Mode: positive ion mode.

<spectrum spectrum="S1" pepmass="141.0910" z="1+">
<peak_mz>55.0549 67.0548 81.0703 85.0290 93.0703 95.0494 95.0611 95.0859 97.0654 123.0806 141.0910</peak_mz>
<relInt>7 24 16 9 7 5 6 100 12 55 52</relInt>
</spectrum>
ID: Composition C8H13O2+; not identified further. (p = 1.00). It comes off at 146 s.
Annotated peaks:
141.0910: C8H13O2+ (precursor)
123.0806: C8H11O+
97.0654: C6H9O+
95.0859: C7H11+
95.0494: C6H7O+
93.0703: C7H9+
85.0290: C4H5O2+
81.0703: C6H9+
67.0548: C5H7+
55.0549: C4H7+

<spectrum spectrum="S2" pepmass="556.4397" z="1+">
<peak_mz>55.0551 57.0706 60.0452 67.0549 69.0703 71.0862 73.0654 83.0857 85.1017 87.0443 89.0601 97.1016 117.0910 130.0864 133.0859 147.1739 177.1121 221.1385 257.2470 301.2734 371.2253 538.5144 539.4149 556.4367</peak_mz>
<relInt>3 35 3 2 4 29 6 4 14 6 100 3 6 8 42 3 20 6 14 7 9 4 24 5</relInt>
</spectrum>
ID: Composition C28H62NO9+; not identified further. Class: Organooxygen compounds. (p = 1.00). It comes off at 218 s.
Annotated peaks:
539.4149: C28H59O9+
301.2734: C18H37O3+
257.2470: C16H33O2+
221.1385: C10H21O5+
177.1121: C8H17O4+
133.0859: C6H13O3+
117.0910: C6H13O2+
89.0601: C4H9O2+
87.0443: C4H7O2+
85.1017: C6H13+
83.0857: C6H11+
73.0654: C4H9O+
71.0862: C5H11+
57.0706: C4H9+

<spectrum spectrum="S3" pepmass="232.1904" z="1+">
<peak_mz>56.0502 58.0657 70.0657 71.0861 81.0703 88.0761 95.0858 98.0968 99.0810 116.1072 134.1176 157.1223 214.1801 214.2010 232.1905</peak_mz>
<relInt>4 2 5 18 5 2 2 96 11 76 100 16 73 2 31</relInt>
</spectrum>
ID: Ion C12H26NO3+, likely [M+H]+ of C12H25NO3; structure open. (p = 0.94). It comes off at 147 s.
Ranked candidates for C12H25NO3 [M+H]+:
N,N-bis(2-hydroxypropyl)hexanamide, CCCCCC(=O)N(CC(C)O)CC(C)O (in silico) 15%
N,N-bis(3-hydroxypropyl)hexanamide, CCCCCC(=O)N(CCCO)CCCO 4%
not listed 81%
Annotated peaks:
232.1905: C12H26NO3+ (precursor)
214.1801: C12H24NO2+
157.1223: C9H17O2+
134.1176: C6H16NO2+
116.1072: C6H14NO+
99.0810: C6H11O+
98.0968: C6H12N+
81.0703: C6H9+
71.0861: C5H11+
70.0657: C4H8N+
56.0502: C3H6N+

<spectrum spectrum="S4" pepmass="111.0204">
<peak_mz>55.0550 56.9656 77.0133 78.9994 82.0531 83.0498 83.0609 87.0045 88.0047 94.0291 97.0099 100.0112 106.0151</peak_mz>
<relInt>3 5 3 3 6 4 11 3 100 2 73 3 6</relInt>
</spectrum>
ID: Unknown. It comes off at 104 s.

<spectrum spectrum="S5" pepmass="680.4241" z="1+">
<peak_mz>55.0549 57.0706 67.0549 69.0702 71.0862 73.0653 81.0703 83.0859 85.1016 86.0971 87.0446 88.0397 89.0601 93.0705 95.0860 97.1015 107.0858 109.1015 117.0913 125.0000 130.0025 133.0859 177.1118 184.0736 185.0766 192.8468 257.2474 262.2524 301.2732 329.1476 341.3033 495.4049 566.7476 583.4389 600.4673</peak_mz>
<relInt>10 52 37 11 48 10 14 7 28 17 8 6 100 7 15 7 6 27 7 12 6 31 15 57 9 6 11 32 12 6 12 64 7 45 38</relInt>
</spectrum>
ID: Formula only (level 4): ion C37H63NO8P+; adduct uncertain. It comes off at 215 s.
Annotated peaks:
583.4389: C37H59O5+
495.4049: C30H55O5+
301.2732: C18H37O3+
262.2524: C18H32N+
257.2474: C16H33O2+
184.0736: C5H15NO4P+
125.0000: C2H6O4P+
117.0913: C6H13O2+
109.1015: C8H13+
107.0858: C8H11+
97.1015: C7H13+
95.0860: C7H11+
93.0705: C7H9+
88.0397: C3H6NO2+
87.0446: C4H7O2+
86.0971: C5H12N+
85.1016: C6H13+
83.0859: C6H11+
81.0703: C6H9+
73.0653: C4H9O+
71.0862: C5H11+
69.0702: C5H9+
67.0549: C5H7+
57.0706: C4H9+
55.0549: C4H7+

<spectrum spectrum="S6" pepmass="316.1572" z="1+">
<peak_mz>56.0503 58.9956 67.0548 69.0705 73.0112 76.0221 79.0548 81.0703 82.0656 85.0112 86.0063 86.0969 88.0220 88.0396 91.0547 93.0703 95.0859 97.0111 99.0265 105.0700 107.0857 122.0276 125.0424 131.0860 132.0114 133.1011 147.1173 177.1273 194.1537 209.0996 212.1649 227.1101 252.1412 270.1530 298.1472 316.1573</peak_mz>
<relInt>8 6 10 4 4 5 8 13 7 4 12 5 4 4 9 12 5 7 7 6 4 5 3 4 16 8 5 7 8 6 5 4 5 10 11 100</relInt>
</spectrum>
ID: Ion C15H26NO4S+, likely [M+H]+ of C15H25NO4S; structure open. (p = 0.78). It comes off at 148 s.
Ranked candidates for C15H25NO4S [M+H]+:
O=C(O)CCCCCCC=CCCC1NC(C(=O)O)CS1 (in silico) 11%
not listed 89%
Annotated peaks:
316.1573: C15H26NO4S+ (precursor)
298.1472: C15H24NO3S+
270.1530: C14H24NO2S+
252.1412: C14H22NOS+
227.1101: C12H19O2S+
212.1649: C12H22NO2+
209.0996: C12H17OS+
194.1537: C12H20NO+
177.1273: C12H17O+
147.1173: C11H15+
133.1011: C10H13+
132.0114: C4H6NO2S+
131.0860: C10H11+
125.0424: C7H9S+
122.0276: C3H8NO2S+
107.0857: C8H11+
105.0700: C8H9+
99.0265: C5H7S+
97.0111: C5H5S+
95.0859: C7H11+
93.0703: C7H9+
91.0547: C7H7+
88.0396: C3H6NO2+
88.0220: C3H6NS+
86.0969: C5H12N+
86.0063: C3H4NS+
85.0112: C4H5S+
82.0656: C5H8N+
81.0703: C6H9+
79.0548: C6H7+
76.0221: C2H6NS+
73.0112: C3H5S+
69.0705: C5H9+
67.0548: C5H7+
58.9956: C2H3S+
56.0503: C3H6N+

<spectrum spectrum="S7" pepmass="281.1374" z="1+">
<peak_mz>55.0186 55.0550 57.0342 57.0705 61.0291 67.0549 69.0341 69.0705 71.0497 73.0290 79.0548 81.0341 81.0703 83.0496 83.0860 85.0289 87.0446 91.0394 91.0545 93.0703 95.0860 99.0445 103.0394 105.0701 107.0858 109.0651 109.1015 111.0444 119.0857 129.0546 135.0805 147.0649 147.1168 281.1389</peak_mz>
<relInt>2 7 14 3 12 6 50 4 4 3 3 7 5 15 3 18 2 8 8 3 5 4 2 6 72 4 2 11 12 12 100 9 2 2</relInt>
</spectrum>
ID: Composition C15H21O5+; not identified further. (p = 1.00). It comes off at 173 s.
Ranked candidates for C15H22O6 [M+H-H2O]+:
Cc1ccc(C2OC(CO)C(O)C(C(O)CO)O2)cc1C 27%
Cc1ccc(C2OCC(O)C(C(O)C(O)CO)O2)cc1C 9%
Cc1ccc(C2OCC(O)C(C(O)C(O)CO)O2)c(C)c1 7%
not listed 57%
Annotated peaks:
281.1389: C15H21O5+ (precursor)
147.0649: C6H11O4+
135.0805: C9H11O+
129.0546: C6H9O3+
119.0857: C9H11+
111.0444: C6H7O2+
109.0651: C7H9O+
107.0858: C8H11+
105.0701: C8H9+
95.0860: C7H11+
91.0545: C7H7+
91.0394: C3H7O3+
85.0289: C4H5O2+
83.0496: C5H7O+
81.0703: C6H9+
81.0341: C5H5O+
71.0497: C4H7O+
69.0341: C4H5O+
67.0549: C5H7+
61.0291: C2H5O2+
57.0342: C3H5O+
55.0550: C4H7+

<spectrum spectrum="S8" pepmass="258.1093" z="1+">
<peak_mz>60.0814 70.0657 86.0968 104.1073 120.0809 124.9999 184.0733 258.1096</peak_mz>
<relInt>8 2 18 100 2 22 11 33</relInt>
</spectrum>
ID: No annotation. It comes off at 30 s.

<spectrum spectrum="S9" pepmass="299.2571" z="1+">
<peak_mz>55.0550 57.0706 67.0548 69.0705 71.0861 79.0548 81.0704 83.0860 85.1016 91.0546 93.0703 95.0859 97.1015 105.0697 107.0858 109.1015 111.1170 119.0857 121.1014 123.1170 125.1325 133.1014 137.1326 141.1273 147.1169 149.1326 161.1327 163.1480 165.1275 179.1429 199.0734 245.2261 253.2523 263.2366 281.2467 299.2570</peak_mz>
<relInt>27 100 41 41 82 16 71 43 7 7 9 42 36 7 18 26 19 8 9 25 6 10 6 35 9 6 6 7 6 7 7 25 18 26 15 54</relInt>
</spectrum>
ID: Neutral formula C18H36O4 ([M+H-H2O]+); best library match 9,10-Dihydroxystearic acid, SMILES CCCCCCCCC(O)C(O)CCCCCCCC(=O)O. In shorthand, FA 18:0;O2. Chain, branch and double-bond positions are not determined. It comes off at 186 s.
Annotated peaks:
299.2570: C18H35O3+ (precursor)
263.2366: C18H31O+
253.2523: C17H33O+
245.2261: C18H29+
147.1169: C11H15+
141.1273: C9H17O+
133.1014: C10H13+
123.1170: C9H15+
111.1170: C8H15+
109.1015: C8H13+
97.1015: C7H13+
95.0859: C7H11+
85.1016: C6H13+
83.0860: C6H11+
81.0704: C6H9+
71.0861: C5H11+
69.0705: C5H9+
67.0548: C5H7+
57.0706: C4H9+
55.0550: C4H7+

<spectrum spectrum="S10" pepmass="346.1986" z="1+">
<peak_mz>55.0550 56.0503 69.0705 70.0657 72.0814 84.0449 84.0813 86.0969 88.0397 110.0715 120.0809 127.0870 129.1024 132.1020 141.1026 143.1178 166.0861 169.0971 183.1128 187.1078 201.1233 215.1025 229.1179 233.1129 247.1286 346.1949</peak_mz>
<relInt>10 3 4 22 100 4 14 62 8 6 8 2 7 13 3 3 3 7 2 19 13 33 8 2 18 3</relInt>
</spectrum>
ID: Ion C15H28N3O6+, likely [M+H]+ of C15H27N3O6; structure open. Class: Polypeptides. (p = 0.98). It comes off at 133 s.
Ranked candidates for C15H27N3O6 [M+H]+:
Val-Asp-Ile, CCC(C)C(NC(=O)C(CC(=O)O)NC(=O)C(N)C(C)C)C(=O)O 9%
Val-Asp-Leu, CC(C)CC(NC(=O)C(CC(=O)O)NC(=O)C(N)C(C)C)C(=O)O 7%
not listed 84%
Annotated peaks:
346.1949: C15H28N3O6+ (precursor)
247.1286: C10H19N2O5+
229.1179: C10H17N2O4+
215.1025: C9H15N2O4+
201.1233: C9H17N2O3+
187.1078: C8H15N2O3+
169.0971: C8H13N2O2+
132.1020: C6H14NO2+
129.1024: C6H13N2O+
120.0809: C8H10N+
110.0715: C5H8N3+
88.0397: C3H6NO2+
86.0969: C5H12N+
84.0813: C5H10N+
84.0449: C4H6NO+
72.0814: C4H10N+
70.0657: C4H8N+
55.0550: C4H7+

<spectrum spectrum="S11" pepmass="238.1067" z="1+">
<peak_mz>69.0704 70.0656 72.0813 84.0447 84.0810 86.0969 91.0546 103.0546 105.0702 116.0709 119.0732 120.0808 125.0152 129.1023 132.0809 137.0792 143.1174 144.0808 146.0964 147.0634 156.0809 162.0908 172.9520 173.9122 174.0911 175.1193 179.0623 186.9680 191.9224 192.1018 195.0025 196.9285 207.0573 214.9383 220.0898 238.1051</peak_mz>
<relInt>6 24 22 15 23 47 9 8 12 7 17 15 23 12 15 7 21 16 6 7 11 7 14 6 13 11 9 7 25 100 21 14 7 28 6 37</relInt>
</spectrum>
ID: Composition C12H16NO4+; not identified further. (p = 0.90). It comes off at 30 s.
Annotated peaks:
192.1018: C11H14NO2+
174.0911: C11H12NO+
156.0809: C11H10N+
146.0964: C10H12N+
144.0808: C10H10N+
132.0809: C9H10N+
120.0808: C8H10N+
119.0732: C8H9N+•
116.0709: C5H10NO2+
105.0702: C8H9+
103.0546: C8H7+
91.0546: C7H7+
86.0969: C5H12N+
84.0810: C5H10N+
84.0447: C4H6NO+
72.0813: C4H10N+
70.0656: C4H8N+
69.0704: C5H9+

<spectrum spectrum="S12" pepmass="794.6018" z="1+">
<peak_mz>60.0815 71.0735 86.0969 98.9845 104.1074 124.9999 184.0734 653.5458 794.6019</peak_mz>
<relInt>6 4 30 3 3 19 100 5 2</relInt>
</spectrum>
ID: Composition C44H86NNaO7P+; not identified further. Class: Glycerophospholipids. This ion alone may not settle the call. (p = 0.98). It comes off at 220 s.
Annotated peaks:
794.6019: C44H86NNaO7P+ (precursor)
86.0969: C5H12N+
60.0815: C3H10N+

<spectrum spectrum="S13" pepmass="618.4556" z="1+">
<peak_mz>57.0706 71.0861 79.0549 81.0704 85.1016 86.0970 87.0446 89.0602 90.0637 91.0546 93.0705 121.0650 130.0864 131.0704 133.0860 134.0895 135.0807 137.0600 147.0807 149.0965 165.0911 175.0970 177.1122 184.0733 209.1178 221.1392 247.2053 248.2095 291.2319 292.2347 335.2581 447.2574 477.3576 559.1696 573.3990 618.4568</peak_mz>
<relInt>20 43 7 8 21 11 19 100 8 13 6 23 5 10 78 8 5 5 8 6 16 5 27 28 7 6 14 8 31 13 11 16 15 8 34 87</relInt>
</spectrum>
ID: Ion C33H64NO9+, likely [M+NH4]+ of C33H60O9; structure open. (p = 0.92). It comes off at 184 s.
Annotated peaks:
618.4568: C33H64NO9+ (precursor)
573.3990: C31H57O9+
335.2581: C21H35O3+
291.2319: C19H31O2+
247.2053: C17H27O+
209.1178: C12H17O3+
184.0733: C9H12O4+•
175.0970: C8H15O4+
165.0911: C10H13O2+
149.0965: C10H13O+
147.0807: C10H11O+
137.0600: C8H9O2+
135.0807: C9H11O+
131.0704: C6H11O3+
121.0650: C8H9O+
93.0705: C7H9+
91.0546: C7H7+
87.0446: C4H7O2+
85.1016: C6H13+
81.0704: C6H9+
79.0549: C6H7+
71.0861: C5H11+
57.0706: C4H9+

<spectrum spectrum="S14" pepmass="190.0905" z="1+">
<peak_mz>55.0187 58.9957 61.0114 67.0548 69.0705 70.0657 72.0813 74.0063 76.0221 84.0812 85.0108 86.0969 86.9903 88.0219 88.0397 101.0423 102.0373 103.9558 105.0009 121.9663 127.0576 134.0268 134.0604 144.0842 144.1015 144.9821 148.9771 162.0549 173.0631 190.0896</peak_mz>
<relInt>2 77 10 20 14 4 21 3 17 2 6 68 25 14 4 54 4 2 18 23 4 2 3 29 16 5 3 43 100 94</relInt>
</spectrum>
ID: Ion C8H16NO2S+, likely [M+H]+ of C8H15NO2S; structure open. Class: Carboxylic acids and derivatives. (p = 0.97). It comes off at 125 s.
Ranked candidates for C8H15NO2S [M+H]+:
2-(2-methylpropyl)-1,3-thiazolidine-4-carboxylic acid, CC(C)CC1NC(C(=O)O)CS1 35%
2-butyl-1,3-thiazolidine-4-carboxylic acid, CCCCC1NC(C(=O)O)CS1 17%
2-butan-2-yl-1,3-thiazolidine-4-carboxylic acid, CCC(C)C1NC(C(=O)O)CS1 3%
not listed 45%
Annotated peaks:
190.0896: C8H16NO2S+ (precursor)
173.0631: C8H13O2S+
144.1015: C7H14NO2+
144.0842: C7H14NS+
127.0576: C7H11S+
105.0009: C3H5O2S+
102.0373: C4H8NS+
101.0423: C5H9S+
88.0397: C3H6NO2+
88.0219: C3H6NS+
86.9903: C3H3OS+
86.0969: C5H12N+
85.0108: C4H5S+
76.0221: C2H6NS+
72.0813: C4H10N+
70.0657: C4H8N+
69.0705: C5H9+
67.0548: C5H7+
61.0114: C2H5S+
58.9957: C2H3S+

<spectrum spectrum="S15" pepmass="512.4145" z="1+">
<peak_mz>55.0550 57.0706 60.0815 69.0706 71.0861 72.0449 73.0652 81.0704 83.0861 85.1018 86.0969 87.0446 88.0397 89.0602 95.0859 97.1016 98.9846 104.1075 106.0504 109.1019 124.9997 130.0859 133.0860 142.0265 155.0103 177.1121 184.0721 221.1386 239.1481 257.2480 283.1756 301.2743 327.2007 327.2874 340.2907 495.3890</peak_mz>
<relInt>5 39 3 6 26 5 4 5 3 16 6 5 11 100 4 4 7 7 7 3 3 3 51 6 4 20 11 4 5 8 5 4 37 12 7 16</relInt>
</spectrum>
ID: Composition C26H58NO8+; not identified further. Class: Organooxygen compounds. (p = 0.99). It comes off at 186 s.
Annotated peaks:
495.3890: C26H55O8+
327.2007: C14H31O8+
283.1756: C12H27O7+
257.2480: C16H33O2+
221.1386: C10H21O5+
177.1121: C8H17O4+
133.0860: C6H13O3+
95.0859: C7H11+
89.0602: C4H9O2+
87.0446: C4H7O2+
85.1018: C6H13+
81.0704: C6H9+
71.0861: C5H11+
69.0706: C5H9+
57.0706: C4H9+
55.0550: C4H7+

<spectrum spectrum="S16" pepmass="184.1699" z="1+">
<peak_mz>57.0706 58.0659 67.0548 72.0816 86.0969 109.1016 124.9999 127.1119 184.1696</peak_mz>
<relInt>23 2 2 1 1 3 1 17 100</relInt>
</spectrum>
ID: Composition C11H22NO+; not identified further. (p = 1.00). It comes off at 144 s.
Annotated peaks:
184.1696: C11H22NO+ (precursor)
127.1119: C8H15O+
109.1016: C8H13+
86.0969: C5H12N+
67.0548: C5H7+
58.0659: C3H8N+
57.0706: C4H9+

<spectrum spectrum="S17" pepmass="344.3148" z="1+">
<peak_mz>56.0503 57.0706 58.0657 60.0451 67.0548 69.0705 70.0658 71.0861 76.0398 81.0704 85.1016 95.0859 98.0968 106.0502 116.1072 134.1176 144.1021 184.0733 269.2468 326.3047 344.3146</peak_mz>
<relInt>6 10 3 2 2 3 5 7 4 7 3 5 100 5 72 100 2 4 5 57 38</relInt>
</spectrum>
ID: Ion C20H42NO3+, likely [M+H]+ of C20H41NO3; structure open. Class: Fatty Acyls. (p = 0.99). It comes off at 183 s.
Ranked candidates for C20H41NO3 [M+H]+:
N,N-bis(2-hydroxypropyl)tetradecanamide, CCCCCCCCCCCCCC(=O)N(CC(C)O)CC(C)O 48%
not listed 52%
Annotated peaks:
344.3146: C20H42NO3+ (precursor)
326.3047: C20H40NO2+
134.1176: C6H16NO2+
116.1072: C6H14NO+
106.0502: C3H8NO3+
98.0968: C6H12N+
95.0859: C7H11+
81.0704: C6H9+
76.0398: C2H6NO2+
71.0861: C5H11+
70.0658: C4H8N+
57.0706: C4H9+
56.0503: C3H6N+

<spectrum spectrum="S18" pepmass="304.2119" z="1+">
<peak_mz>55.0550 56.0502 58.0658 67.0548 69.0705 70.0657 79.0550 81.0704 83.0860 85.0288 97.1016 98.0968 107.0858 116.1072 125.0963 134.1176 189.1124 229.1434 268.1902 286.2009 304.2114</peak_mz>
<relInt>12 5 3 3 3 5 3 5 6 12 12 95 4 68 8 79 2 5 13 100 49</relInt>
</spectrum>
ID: Ion C15H30NO5+, likely [M+H]+ of C15H29NO5; structure open. (p = 0.96). It comes off at 142 s.
Ranked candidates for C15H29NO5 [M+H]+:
CC(O)CN(CC(C)O)C(=O)CCCCCCCC(=O)O (in silico) 21%
not listed 79%
Annotated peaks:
304.2114: C15H30NO5+ (precursor)
286.2009: C15H28NO4+
268.1902: C15H26NO3+
229.1434: C12H21O4+
134.1176: C6H16NO2+
125.0963: C8H13O+
116.1072: C6H14NO+
98.0968: C6H12N+
97.1016: C7H13+
85.0288: C4H5O2+
83.0860: C6H11+
81.0704: C6H9+
70.0657: C4H8N+
56.0502: C3H6N+
55.0550: C4H7+

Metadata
Organism: Golden Syrian hamster
Mass spectrometer: Q Exactive Plus
Material: gut
Health: uninfected
Method: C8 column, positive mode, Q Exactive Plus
Treatment: antibiotics
Project: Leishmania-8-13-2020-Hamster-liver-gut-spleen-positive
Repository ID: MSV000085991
